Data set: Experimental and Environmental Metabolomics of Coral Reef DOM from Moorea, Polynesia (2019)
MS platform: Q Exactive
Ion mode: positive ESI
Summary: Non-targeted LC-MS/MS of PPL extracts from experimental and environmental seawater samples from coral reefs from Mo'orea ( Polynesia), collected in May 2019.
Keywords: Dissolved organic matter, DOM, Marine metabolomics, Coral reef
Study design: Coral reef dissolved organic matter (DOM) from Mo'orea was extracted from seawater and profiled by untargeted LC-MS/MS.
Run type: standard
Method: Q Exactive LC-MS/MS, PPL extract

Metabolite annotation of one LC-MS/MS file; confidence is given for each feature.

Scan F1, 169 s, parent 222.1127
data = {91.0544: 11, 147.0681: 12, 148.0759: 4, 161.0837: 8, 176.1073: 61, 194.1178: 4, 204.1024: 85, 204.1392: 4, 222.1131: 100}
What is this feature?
C12H16NO3+; most likely C12H15NO3 as [M+H]+. No structure assigned. (p = 0.92).
Assigned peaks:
- 222.1131 C12H16NO3+ (precursor)
- 204.1024 C12H14NO2+
- 194.1178 C11H16NO2+
- 176.1073 C11H14NO+
- 148.0759 C9H10NO+
- 147.0681 C9H9NO+•
- 91.0544 C7H7+

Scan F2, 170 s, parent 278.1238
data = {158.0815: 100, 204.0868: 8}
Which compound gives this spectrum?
C11H20NO7+; most likely C11H19NO7 as [M+H]+. No structure assigned. (p = 0.97).
Assigned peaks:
- 204.0868 C8H14NO5+
- 158.0815 C7H12NO3+

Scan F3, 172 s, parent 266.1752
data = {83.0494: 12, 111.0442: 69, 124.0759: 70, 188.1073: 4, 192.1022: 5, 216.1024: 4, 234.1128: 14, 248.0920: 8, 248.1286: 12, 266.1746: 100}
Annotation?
Ion formula C15H24NO3+; adduct and structure open. (p = 0.99).
Assigned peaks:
- 266.1746 C15H24NO3+ (precursor)
- 192.1022 C11H14NO2+
- 188.1073 C12H14NO+
- 124.0759 C7H10NO+
- 111.0442 C6H7O2+
- 83.0494 C5H7O+

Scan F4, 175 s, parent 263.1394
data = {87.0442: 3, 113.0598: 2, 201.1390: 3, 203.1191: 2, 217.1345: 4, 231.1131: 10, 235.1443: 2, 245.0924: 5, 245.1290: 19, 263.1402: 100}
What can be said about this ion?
Ion formula C14H19N2O3+; adduct and structure open. (p = 0.99).
Assigned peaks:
- 263.1402 C14H19N2O3+ (precursor)
- 245.1290 C14H17N2O2+
- 235.1443 C13H19N2O2+
- 231.1131 C13H15N2O2+
- 217.1345 C13H17N2O+
- 203.1191 C12H15N2O+
- 201.1390 C13H17N2+
- 113.0598 C6H9O2+
- 87.0442 C4H7O2+

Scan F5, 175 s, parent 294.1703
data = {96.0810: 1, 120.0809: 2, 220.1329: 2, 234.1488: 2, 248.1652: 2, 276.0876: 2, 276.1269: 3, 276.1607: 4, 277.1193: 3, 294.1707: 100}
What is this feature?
Ion formula C16H24NO4+; adduct and structure open. (p = 0.96).
Assigned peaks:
- 294.1707 C16H24NO4+ (precursor)
- 276.1607 C16H22NO3+
- 248.1652 C15H22NO2+
- 234.1488 C14H20NO2+
- 220.1329 C13H18NO2+
- 120.0809 C8H10N+
- 96.0810 C6H10N+

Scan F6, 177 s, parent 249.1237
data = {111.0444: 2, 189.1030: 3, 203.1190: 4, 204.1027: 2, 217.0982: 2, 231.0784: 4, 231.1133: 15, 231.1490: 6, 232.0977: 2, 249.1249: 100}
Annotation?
Ion formula C13H17N2O3+; adduct and structure open. (p = 0.99).
Assigned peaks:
- 249.1249 C13H17N2O3+ (precursor)
- 232.0977 C13H14NO3+
- 231.1133 C13H15N2O2+
- 217.0982 C12H13N2O2+
- 204.1027 C12H14NO2+
- 203.1190 C12H15N2O+
- 189.1030 C11H13N2O+
- 111.0444 C6H7O2+

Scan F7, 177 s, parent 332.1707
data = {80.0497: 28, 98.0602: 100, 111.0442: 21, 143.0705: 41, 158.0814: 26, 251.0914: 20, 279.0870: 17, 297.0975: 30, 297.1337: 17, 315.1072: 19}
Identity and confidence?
Ion formula C15H26NO7+; adduct and structure open. (p = 0.97).
Assigned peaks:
- 297.1337 C15H21O6+
- 251.0914 C13H15O5+
- 158.0814 C7H12NO3+
- 143.0705 C7H11O3+
- 111.0442 C6H7O2+
- 98.0602 C5H8NO+
- 80.0497 C5H6N+

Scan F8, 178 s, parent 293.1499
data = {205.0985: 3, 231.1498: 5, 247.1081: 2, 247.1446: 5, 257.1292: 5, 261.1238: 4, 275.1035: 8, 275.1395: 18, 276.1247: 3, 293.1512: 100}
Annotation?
Ion formula C15H21N2O4+; adduct and structure open. (p = 1.00).
Assigned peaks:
- 293.1512 C15H21N2O4+ (precursor)
- 275.1395 C15H19N2O3+
- 261.1238 C14H17N2O3+
- 257.1292 C15H17N2O2+
- 247.1446 C14H19N2O2+
- 247.1081 C13H15N2O3+
- 231.1498 C14H19N2O+

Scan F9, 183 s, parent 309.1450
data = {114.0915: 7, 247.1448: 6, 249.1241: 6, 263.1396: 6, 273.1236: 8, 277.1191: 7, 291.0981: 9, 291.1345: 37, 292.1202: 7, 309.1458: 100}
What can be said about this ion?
Ion formula C15H21N2O5+; adduct and structure open. (p = 1.00).
Assigned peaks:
- 309.1458 C15H21N2O5+ (precursor)
- 291.1345 C15H19N2O4+
- 277.1191 C14H17N2O4+
- 273.1236 C15H17N2O3+
- 263.1396 C14H19N2O3+
- 249.1241 C13H17N2O3+
- 247.1448 C14H19N2O2+
- 114.0915 C6H12NO+

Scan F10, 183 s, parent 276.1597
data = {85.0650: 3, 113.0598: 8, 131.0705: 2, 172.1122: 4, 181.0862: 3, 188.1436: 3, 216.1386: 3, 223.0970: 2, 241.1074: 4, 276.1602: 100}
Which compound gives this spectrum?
Ion formula C16H22NO3+; adduct and structure open. (p = 0.99).
Assigned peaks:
- 276.1602 C16H22NO3+ (precursor)
- 216.1386 C14H18NO+
- 188.1436 C13H18N+
- 181.0862 C10H13O3+
- 172.1122 C12H14N+
- 131.0705 C6H11O3+
- 113.0598 C6H9O2+
- 85.0650 C5H9O+

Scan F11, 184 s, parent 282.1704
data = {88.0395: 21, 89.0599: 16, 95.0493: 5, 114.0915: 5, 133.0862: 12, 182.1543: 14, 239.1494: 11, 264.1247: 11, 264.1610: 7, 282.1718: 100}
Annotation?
C15H24NO4+; most likely C15H23NO4 as [M+H]+. No structure assigned. (p = 0.71).
Assigned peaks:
- 282.1718 C15H24NO4+ (precursor)
- 182.1543 C11H20NO+
- 114.0915 C6H12NO+
- 95.0493 C6H7O+
- 88.0395 C3H6NO2+

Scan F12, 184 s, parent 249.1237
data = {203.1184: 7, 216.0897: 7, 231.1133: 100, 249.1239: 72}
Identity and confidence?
Ion formula C13H17N2O3+; adduct and structure open. (p = 1.00).
Assigned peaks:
- 249.1239 C13H17N2O3+ (precursor)
- 231.1133 C13H15N2O2+
- 203.1184 C12H15N2O+
